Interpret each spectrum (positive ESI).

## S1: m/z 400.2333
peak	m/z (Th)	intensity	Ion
1	89.0598	46	C4H9O2+
2	97.0649	17	C6H9O+
3	99.0442	21	C5H7O2+
4	103.0389	16	C4H7O3+
5	107.0855	20	C8H11+
6	115.0754	46	C6H11O2+
7	133.0861	33	C6H13O3+
8	135.0805	19	C9H11O+
9	149.0964	15	C10H13O+
10	159.1167	15	C12H15+
11	165.0913	24	C10H13O2+
12	187.1118	13	C13H15O+
13	205.1223	27	C13H17O2+
14	233.1169	15
15	257.1540	20	C17H21O2+
16	273.1487	15	C17H21O3+
17	273.1850	19	C18H25O2+
18	275.1647	17	C17H23O3+
19	283.1692	36	C19H23O2+
20	291.1232	13
21	293.1764	25
22	301.1436	25	C18H21O4+
23	301.1800	53	C19H25O3+
24	311.1638	23	C20H23O3+
25	319.1541	31	C18H23O5+
26	319.1909	100	C19H27O4+
27	321.1689	18	C18H25O5+
28	329.1751	48	C20H25O4+
29	337.1649	20	C18H25O6+
30	339.1805	21	C18H27O6+
31	347.1478	29
32	347.1860	82	C20H27O5+
33	365.1583	39
34	365.1967	95	C20H29O6+
35	383.1660	15
36	383.2136	15
C20H34NO7+; most likely C20H30O7 as [M+NH4]+. No structure assigned. RT = 365 s

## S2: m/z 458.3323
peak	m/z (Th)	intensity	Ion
1	75.0444	59	C3H7O2+
2	81.0701	8	C6H9+
3	83.0493	6	C5H7O+
4	87.0442	7	C4H7O2+
5	89.0599	50	C4H9O2+
6	91.0390	8	C3H7O3+
7	93.0699	6	C7H9+
8	95.0493	7	C6H7O+
9	97.0648	22	C6H9O+
10	99.0442	9	C5H7O2+
11	99.0805	22	C6H11O+
12	101.0599	10	C5H9O2+
13	103.0754	24	C5H11O2+
14	107.0856	11	C8H11+
15	109.0648	7	C7H9O+
16	113.0598	29	C6H9O2+
17	115.0754	62	C6H11O2+
18	117.0910	42	C6H13O2+
19	123.0806	8	C8H11O+
20	133.0860	100	C6H13O3+
21	147.1017	19	C7H15O3+
22	149.0964	6	C10H13O+
23	165.0914	6	C10H13O2+
24	173.1176	50	C9H17O3+
25	175.1329	13	C9H19O3+
26	191.1278	48	C9H19O4+
27	249.1696	21	C12H25O5+
28	307.2124	13
29	317.1385	6
30	331.1551	6
31	377.1564	8
32	377.1972	7
33	387.1798	7
34	405.1963	12
35	423.1606	17
36	441.3058	31	C21H45O9+
C21H48NO9+; most likely C21H44O9 as [M+NH4]+. No structure assigned. RT = 364 s

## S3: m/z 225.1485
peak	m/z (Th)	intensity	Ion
1	81.0701	17	C6H9+
2	85.0649	15	C5H9O+
3	93.0699	24	C7H9+
4	95.0492	17	C6H7O+
5	95.0856	28	C7H11+
6	97.0649	54	C6H9O+
7	99.0441	27	C5H7O2+
8	105.0699	31	C8H9+
9	107.0856	39	C8H11+
10	109.0649	28	C7H9O+
11	109.1012	17	C8H13+
12	111.0805	20	C7H11O+
13	119.0856	44	C9H11+
14	121.1012	28	C9H13+
15	123.0804	35	C8H11O+
16	123.1167	21	C9H15+
17	125.0598	22	C7H9O2+
18	125.0962	15	C8H13O+
19	133.1012	23	C10H13+
20	137.0961	25	C9H13O+
21	147.0804	17	C10H11O+
22	147.1169	50	C11H15+
23	149.0962	40	C10H13O+
24	151.0756	15	C9H11O2+
25	151.1118	20	C10H15O+
26	161.0962	17	C11H13O+
27	161.1326	31	C12H17+
28	165.0912	34	C10H13O2+
29	165.1275	30	C11H17O+
30	167.1067	26	C10H15O2+
31	179.1069	20	C11H15O2+
32	179.1430	20	C12H19O+
33	189.1273	48	C13H17O+
34	207.1020	24
35	207.1379	100	C13H19O2+
36	225.1476	46	C13H21O3+ precursor
Ion formula C13H21O3+; adduct and structure open. RT = 361 s

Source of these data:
Source given for the study: environmental samples
Mass spectrometer: Q Exactive
Study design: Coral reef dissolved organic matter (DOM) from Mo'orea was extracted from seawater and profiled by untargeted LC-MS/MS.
Method: Q Exactive LC-MS/MS, PPL extract
Material: seawater DOM (PPL extract)
Setting: coral reef, Mo'orea
Project: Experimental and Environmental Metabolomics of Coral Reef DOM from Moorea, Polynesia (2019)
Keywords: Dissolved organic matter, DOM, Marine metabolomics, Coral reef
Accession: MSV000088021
